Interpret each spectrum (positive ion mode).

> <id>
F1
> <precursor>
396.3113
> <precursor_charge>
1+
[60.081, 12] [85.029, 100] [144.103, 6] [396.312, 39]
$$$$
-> The ion is C23H42NO4+. Class: Fatty Acyls. RT 5.7 min.
Assigned peaks: 60.081 C3H10N+; 85.029 C4H5O2+; 144.103 C7H14NO2+; 396.312 precursor

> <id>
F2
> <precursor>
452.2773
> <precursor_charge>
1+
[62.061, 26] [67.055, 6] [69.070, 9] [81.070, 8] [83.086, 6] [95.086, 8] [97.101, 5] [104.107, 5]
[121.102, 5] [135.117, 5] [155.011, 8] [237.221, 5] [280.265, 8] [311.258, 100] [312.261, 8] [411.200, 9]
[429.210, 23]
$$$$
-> Lipid: LPE 16:1 (C21H42NO7P, [M+H]+). Double-bond position and branching are not determined. RT 5.7 min.
Assigned peaks: 62.061 C2H8NO+; 67.055 C5H7+; 69.070 C5H9+; 81.070 C6H9+; 83.086 C6H11+; 95.086 C7H11+; 97.101 C7H13+; 121.102 C9H13+; 135.117 C10H15+; 155.011 C3H8O5P+; 237.221 C16H29O+; 280.265 C18H34NO+ (C3H9O6P lost); 311.258 C19H35O3+ (C2H8NO4P lost)

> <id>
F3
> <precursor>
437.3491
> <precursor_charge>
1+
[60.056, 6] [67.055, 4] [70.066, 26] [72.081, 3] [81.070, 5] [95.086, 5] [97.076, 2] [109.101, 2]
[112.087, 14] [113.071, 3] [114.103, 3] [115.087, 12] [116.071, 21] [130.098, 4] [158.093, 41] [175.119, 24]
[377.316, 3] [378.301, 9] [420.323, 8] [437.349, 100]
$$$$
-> Ion C24H45N4O3+, likely [M+H]+ of C24H44N4O3; structure open. Class: Carboxylic acids and derivatives. RT 5.7 min.
Assigned peaks: 67.055 C5H7+; 70.066 C4H8N+; 72.081 C4H10N+; 81.070 C6H9+; 95.086 C7H11+; 97.076 C5H9N2+; 109.101 C8H13+; 112.087 C5H10N3+; 113.071 C5H9N2O+; 114.103 C5H12N3+; 115.087 C5H11N2O+; 116.071 C5H10NO2+; 130.098 C5H12N3O+; 158.093 C6H12N3O2+; 175.119 C6H15N4O2+; 377.316 C23H41N2O2+ (CH4N2O lost); 378.301 C23H40NO3+ (CH5N3 lost); 420.323 C24H42N3O3+ (NH3 lost); 437.349 precursor

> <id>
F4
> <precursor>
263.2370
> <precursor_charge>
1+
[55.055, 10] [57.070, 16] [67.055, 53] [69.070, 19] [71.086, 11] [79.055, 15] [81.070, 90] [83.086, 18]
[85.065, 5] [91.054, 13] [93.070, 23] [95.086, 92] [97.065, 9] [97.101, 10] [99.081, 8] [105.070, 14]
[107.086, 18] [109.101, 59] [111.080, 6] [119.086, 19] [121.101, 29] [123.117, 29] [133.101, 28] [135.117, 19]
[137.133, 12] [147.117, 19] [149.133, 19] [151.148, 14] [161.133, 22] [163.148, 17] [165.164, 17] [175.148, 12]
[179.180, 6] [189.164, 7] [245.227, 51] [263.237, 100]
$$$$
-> The ion is C18H31O+. Class: Fatty Acyls. RT 5.8 min.
Assigned peaks: 55.055 C4H7+; 57.070 C4H9+; 67.055 C5H7+ (C13H24O lost); 69.070 C5H9+ (C13H22O lost); 71.086 C5H11+ (C13H20O lost); 79.055 C6H7+ (C12H24O lost); 81.070 C6H9+ (C12H22O lost); 83.086 C6H11+ (C12H20O lost); 85.065 C5H9O+ (C13H22 lost); 91.054 C7H7+ (C11H24O lost); 93.070 C7H9+ (C11H22O lost); 95.086 C7H11+ (C11H20O lost); 97.065 C6H9O+ (C12H22 lost); 97.101 C7H13+ (C11H18O lost); 99.081 C6H11O+ (C12H20 lost); 105.070 C8H9+ (C10H22O lost); 107.086 C8H11+ (C10H20O lost); 109.101 C8H13+ (C10H18O lost); 111.080 C7H11O+ (C11H20 lost); 119.086 C9H11+ (C9H20O lost); 121.101 C9H13+ (C9H18O lost); 123.117 C9H15+ (C9H16O lost); 133.101 C10H13+ (C8H18O lost); 135.117 C10H15+ (C8H16O lost); 137.133 C10H17+ (C8H14O lost); 147.117 C11H15+ (C7H16O lost); 149.133 C11H17+ (C7H14O lost); 151.148 C11H19+ (C7H12O lost); 161.133 C12H17+ (C6H14O lost); 163.148 C12H19+ (C6H12O lost); 165.164 C12H21+ (C6H10O lost); 175.148 C13H19+ (C5H12O lost); 179.180 C13H23+ (C5H8O lost); 189.164 C14H21+ (C4H10O lost); 245.227 C18H29+ (H2O lost); 263.237 precursor

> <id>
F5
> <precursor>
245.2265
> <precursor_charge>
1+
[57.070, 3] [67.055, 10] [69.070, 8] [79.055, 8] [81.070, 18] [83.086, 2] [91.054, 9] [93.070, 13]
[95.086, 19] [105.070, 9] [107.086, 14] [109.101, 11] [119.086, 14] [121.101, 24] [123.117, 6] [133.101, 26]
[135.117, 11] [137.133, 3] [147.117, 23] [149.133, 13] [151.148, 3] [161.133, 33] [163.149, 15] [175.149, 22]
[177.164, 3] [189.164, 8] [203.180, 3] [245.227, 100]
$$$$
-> The ion is C18H29+. RT 5.8 min.
Assigned peaks: 57.070 C4H9+ (C14H20 lost); 67.055 C5H7+ (C13H22 lost); 69.070 C5H9+ (C13H20 lost); 79.055 C6H7+ (C12H22 lost); 81.070 C6H9+ (C12H20 lost); 83.086 C6H11+ (C12H18 lost); 91.054 C7H7+ (C11H22 lost); 93.070 C7H9+ (C11H20 lost); 95.086 C7H11+ (C11H18 lost); 105.070 C8H9+ (C10H20 lost); 107.086 C8H11+ (C10H18 lost); 109.101 C8H13+ (C10H16 lost); 119.086 C9H11+ (C9H18 lost); 121.101 C9H13+ (C9H16 lost); 123.117 C9H15+ (C9H14 lost); 133.101 C10H13+ (C8H16 lost); 135.117 C10H15+ (C8H14 lost); 137.133 C10H17+ (C8H12 lost); 147.117 C11H15+ (C7H14 lost); 149.133 C11H17+ (C7H12 lost); 151.148 C11H19+ (C7H10 lost); 161.133 C12H17+ (C6H12 lost); 163.149 C12H19+ (C6H10 lost); 175.149 C13H19+ (C5H10 lost); 177.164 C13H21+ (C5H8 lost); 189.164 C14H21+ (C4H8 lost); 203.180 C15H23+ (C3H6 lost); 245.227 precursor

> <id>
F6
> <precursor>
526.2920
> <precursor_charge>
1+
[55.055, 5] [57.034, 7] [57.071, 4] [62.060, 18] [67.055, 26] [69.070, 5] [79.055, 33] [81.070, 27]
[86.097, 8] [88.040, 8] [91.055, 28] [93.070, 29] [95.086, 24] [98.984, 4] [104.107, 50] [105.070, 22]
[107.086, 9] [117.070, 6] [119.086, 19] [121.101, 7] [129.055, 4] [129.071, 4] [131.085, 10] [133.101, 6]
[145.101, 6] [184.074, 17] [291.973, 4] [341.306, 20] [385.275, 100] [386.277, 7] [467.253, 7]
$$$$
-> The ion is C27H45NO7P+. Class: Glycerophospholipids. RT 5.8 min.
Assigned peaks: 55.055 C4H7+; 57.034 C3H5O+; 57.071 C4H9+; 62.060 C2H8NO+; 67.055 C5H7+; 69.070 C5H9+; 79.055 C6H7+; 81.070 C6H9+; 86.097 C5H12N+; 88.040 C3H6NO2+; 91.055 C7H7+; 93.070 C7H9+; 95.086 C7H11+; 98.984 H4O4P+; 104.107 C5H14NO+; 105.070 C8H9+; 107.086 C8H11+; 117.070 C9H9+; 119.086 C9H11+; 121.101 C9H13+; 129.055 C6H9O3+; 129.071 C10H9+; 131.085 C10H11+; 133.101 C10H13+; 145.101 C11H13+; 184.074 C5H15NO4P+; 341.306 C21H41O3+ (C6H4NO4P lost); 385.275 C25H37O3+ (C2H8NO4P lost)

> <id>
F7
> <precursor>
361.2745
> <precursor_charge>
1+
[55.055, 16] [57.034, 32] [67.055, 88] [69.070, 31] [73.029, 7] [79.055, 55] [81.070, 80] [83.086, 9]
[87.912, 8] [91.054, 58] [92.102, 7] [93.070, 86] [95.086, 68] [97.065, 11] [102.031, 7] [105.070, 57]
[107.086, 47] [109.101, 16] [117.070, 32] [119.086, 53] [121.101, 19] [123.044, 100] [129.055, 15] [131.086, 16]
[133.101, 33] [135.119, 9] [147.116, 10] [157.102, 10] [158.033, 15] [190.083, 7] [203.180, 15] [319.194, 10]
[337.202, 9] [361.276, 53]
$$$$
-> The ion is C23H37O3+. RT 5.8 min.
Assigned peaks: 55.055 C4H7+; 57.034 C3H5O+; 67.055 C5H7+; 69.070 C5H9+; 73.029 C3H5O2+; 79.055 C6H7+; 81.070 C6H9+; 83.086 C6H11+; 91.054 C7H7+; 93.070 C7H9+; 95.086 C7H11+; 97.065 C6H9O+; 105.070 C8H9+; 107.086 C8H11+; 109.101 C8H13+; 117.070 C9H9+; 119.086 C9H11+; 121.101 C9H13+; 123.044 C7H7O2+; 129.055 C6H9O3+; 131.086 C10H11+; 133.101 C10H13+; 147.116 C11H15+; 157.102 C12H13+; 203.180 C15H23+ (C8H14O3 lost); 361.276 precursor

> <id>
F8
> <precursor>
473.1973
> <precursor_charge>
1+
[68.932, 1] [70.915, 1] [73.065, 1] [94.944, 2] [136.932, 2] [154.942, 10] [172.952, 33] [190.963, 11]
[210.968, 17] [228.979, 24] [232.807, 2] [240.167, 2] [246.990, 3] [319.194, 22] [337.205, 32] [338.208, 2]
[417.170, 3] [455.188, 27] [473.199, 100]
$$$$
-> Unassigned. RT 5.8 min.

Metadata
Source: Mus musculus
Acquired on: Q Exactive
Study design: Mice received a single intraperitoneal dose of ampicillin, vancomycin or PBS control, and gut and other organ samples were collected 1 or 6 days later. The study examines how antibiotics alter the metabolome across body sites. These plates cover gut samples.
Sample metadata: extract: methanol-water (1:1); material: jejunum; method: reverse phase C18, positive ESI, Q Exactive
Project: ABX 3D Mouse Plates 1-16
